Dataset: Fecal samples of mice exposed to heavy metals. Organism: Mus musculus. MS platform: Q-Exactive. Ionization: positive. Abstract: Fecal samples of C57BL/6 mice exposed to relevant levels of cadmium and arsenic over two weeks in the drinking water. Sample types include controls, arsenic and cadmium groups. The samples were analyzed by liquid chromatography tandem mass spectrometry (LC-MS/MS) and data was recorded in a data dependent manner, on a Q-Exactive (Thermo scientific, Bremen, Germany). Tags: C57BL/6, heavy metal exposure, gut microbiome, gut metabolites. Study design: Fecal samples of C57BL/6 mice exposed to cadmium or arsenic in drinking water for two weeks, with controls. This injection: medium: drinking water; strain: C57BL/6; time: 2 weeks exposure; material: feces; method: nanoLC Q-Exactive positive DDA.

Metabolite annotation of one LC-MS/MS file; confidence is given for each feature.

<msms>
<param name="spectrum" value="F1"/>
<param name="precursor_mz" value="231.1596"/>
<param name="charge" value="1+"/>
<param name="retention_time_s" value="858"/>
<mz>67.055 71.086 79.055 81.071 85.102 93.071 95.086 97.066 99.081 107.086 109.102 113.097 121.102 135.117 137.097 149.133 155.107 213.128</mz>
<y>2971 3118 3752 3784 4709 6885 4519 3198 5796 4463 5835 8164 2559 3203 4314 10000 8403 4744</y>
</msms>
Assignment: Likely formula C12H22O4 ([M+H]+, ion C12H23O4+).
Fragment ions: 155.107: C9H15O2+ (C3H8O2 lost); 149.133: C11H17+ (CH6O4 lost); 137.097: C9H13O+ (C3H10O3 lost); 135.117: C10H15+ (C2H8O4 lost); 121.102: C9H13+; 113.097: C7H13O+; 109.102: C8H13+; 107.086: C8H11+; 99.081: C6H11O+; 97.066: C6H9O+; 95.086: C7H11+; 93.071: C7H9+; 85.102: C6H13+; 81.071: C6H9+; 79.055: C6H7+; 71.086: C5H11+; 67.055: C5H7+

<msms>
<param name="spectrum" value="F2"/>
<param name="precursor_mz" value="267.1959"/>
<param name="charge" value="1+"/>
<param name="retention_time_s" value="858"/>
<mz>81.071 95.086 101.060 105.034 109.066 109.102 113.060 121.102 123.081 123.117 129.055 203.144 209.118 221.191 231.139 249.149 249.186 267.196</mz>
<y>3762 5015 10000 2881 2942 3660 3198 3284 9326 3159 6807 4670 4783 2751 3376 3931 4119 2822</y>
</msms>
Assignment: Ion formula C16H27O3+; adduct and structure open.
Fragment ions: 267.196: C16H27O3+ (precursor); 249.186: C16H25O2+ (H2O lost); 221.191: C15H25O+ (CH2O2 lost); 209.118: C12H17O3+ (C4H10 lost); 203.144: C14H19O+ (C2H8O2 lost); 129.055: C6H9O3+; 123.117: C9H15+; 123.081: C8H11O+; 121.102: C9H13+; 113.060: C6H9O2+; 109.102: C8H13+; 109.066: C7H9O+; 105.034: C7H5O+; 101.060: C5H9O2+; 95.086: C7H11+; 81.071: C6H9+

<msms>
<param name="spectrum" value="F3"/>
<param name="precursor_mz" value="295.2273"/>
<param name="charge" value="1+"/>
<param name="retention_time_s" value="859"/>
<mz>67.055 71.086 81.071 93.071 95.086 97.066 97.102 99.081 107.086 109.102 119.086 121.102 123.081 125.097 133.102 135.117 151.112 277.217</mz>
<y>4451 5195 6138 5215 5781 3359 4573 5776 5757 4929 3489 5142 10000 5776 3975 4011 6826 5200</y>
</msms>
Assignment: Ion formula C18H31O3+; adduct and structure open.
Fragment ions: 277.217: C18H29O2+ (H2O lost); 151.112: C10H15O+; 135.117: C10H15+; 133.102: C10H13+; 125.097: C8H13O+; 123.081: C8H11O+; 121.102: C9H13+; 119.086: C9H11+; 109.102: C8H13+; 107.086: C8H11+; 99.081: C6H11O+; 97.102: C7H13+; 97.066: C6H9O+; 95.086: C7H11+; 93.071: C7H9+; 81.071: C6H9+; 71.086: C5H11+; 67.055: C5H7+

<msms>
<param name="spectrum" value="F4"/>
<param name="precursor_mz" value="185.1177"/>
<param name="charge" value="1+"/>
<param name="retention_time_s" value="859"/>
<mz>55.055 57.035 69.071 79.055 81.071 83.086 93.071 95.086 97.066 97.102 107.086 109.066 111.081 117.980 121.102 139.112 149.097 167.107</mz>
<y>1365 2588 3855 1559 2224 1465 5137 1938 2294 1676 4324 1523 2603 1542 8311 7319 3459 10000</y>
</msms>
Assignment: Likely formula C10H16O3 ([M+H]+, ion C10H17O3+).
Fragment ions: 167.107: C10H15O2+ (H2O lost); 149.097: C10H13O+ (2 H2O lost); 139.112: C9H15O+ (CH2O2 lost); 121.102: C9H13+ (CH2O2 + H2O lost); 111.081: C7H11O+ (C3H6O2 lost); 109.066: C7H9O+ (C3H8O2 lost); 107.086: C8H11+ (C2H6O3 lost); 97.102: C7H13+ (C3H4O3 lost); 97.066: C6H9O+ (C4H8O2 lost); 95.086: C7H11+ (C3H6O3 lost); 93.071: C7H9+ (C3H8O3 lost); 83.086: C6H11+; 81.071: C6H9+; 79.055: C6H7+; 69.071: C5H9+; 57.035: C3H5O+; 55.055: C4H7+

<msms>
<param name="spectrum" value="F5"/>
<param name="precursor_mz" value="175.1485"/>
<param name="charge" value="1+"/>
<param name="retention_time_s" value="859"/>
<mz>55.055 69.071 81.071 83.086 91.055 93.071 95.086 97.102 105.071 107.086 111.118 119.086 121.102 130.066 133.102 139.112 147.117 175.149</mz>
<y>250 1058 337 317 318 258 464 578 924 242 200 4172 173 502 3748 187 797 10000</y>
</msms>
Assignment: Ion formula C13H19+; adduct and structure open.
Candidates for C13H20O [M+H-H2O]+, with the chance of each: 2,5,5-trimethyl-1,3,6,7-tetrahydronaphthalen-2-ol, CC1(O)CC=C2C(=CCCC2(C)C)C1 (0.12); CC1=CC2=CC(O)CC(C)(C)C2CC1 (in silico) (0.03); something else (0.85)
Fragment ions: 175.149: C13H19+ (precursor); 147.117: C11H15+ (C2H4 lost); 133.102: C10H13+ (C3H6 lost); 121.102: C9H13+ (C4H6 lost); 119.086: C9H11+ (C4H8 lost); 111.118: C8H15+ (C5H4 lost); 107.086: C8H11+ (C5H8 lost); 105.071: C8H9+ (C5H10 lost); 97.102: C7H13+ (C6H6 lost); 95.086: C7H11+ (C6H8 lost); 93.071: C7H9+ (C6H10 lost); 91.055: C7H7+ (C6H12 lost); 83.086: C6H11+ (C7H8 lost); 81.071: C6H9+ (C7H10 lost); 69.071: C5H9+; 55.055: C4H7+

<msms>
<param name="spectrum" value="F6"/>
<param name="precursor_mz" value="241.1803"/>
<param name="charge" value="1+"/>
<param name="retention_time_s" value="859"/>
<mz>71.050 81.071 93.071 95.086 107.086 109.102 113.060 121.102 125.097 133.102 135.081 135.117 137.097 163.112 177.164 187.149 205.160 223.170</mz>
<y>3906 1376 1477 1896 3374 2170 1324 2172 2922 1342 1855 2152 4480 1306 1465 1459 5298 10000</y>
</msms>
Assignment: Likely formula C14H24O3 ([M+H]+, ion C14H25O3+).
Fragment ions: 223.170: C14H23O2+ (H2O lost); 205.160: C14H21O+ (2 H2O lost); 187.149: C14H19+ (3 H2O lost); 177.164: C13H21+ (CH2O2 + H2O lost); 163.112: C11H15O+ (C3H10O2 lost); 137.097: C9H13O+; 135.117: C10H15+; 125.097: C8H13O+; 121.102: C9H13+; 113.060: C6H9O2+; 109.102: C8H13+; 107.086: C8H11+; 95.086: C7H11+; 93.071: C7H9+; 81.071: C6H9+; 71.050: C4H7O+

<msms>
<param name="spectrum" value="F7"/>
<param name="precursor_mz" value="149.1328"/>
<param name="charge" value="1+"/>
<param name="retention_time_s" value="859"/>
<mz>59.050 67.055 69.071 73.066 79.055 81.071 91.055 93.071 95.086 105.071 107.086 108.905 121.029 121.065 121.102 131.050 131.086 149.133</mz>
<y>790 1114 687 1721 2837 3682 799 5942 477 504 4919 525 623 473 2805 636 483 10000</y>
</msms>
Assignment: Ion formula C11H17+; adduct and structure open. Co-elutes with F1, which gives this ion as a fragment: possibly formed in the source.
Fragment ions: 149.133: C11H17+ (precursor); 121.102: C9H13+ (C2H4 lost); 107.086: C8H11+ (C3H6 lost); 105.071: C8H9+ (C3H8 lost); 95.086: C7H11+ (C4H6 lost); 93.071: C7H9+ (C4H8 lost); 91.055: C7H7+ (C4H10 lost); 81.071: C6H9+ (C5H8 lost); 79.055: C6H7+ (C5H10 lost); 69.071: C5H9+ (C6H8 lost); 67.055: C5H7+ (C6H10 lost)

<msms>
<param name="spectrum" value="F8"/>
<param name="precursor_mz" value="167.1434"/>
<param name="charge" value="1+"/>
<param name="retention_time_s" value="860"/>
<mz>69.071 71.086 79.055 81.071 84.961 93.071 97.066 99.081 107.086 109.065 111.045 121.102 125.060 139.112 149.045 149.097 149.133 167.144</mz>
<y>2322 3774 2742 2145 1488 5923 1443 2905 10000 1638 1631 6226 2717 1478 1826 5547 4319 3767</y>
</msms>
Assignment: Ion formula C11H19O+; adduct and structure open.
Fragment ions: 167.144: C11H19O+ (precursor); 149.133: C11H17+ (H2O lost); 139.112: C9H15O+ (C2H4 lost); 121.102: C9H13+ (C2H6O lost); 109.065: C7H9O+ (C4H10 lost); 107.086: C8H11+ (C3H8O lost); 99.081: C6H11O+ (C5H8 lost); 97.066: C6H9O+ (C5H10 lost); 93.071: C7H9+ (C4H10O lost); 81.071: C6H9+ (C5H10O lost); 79.055: C6H7+ (C5H12O lost); 71.086: C5H11+ (C6H8O lost); 69.071: C5H9+ (C6H10O lost)
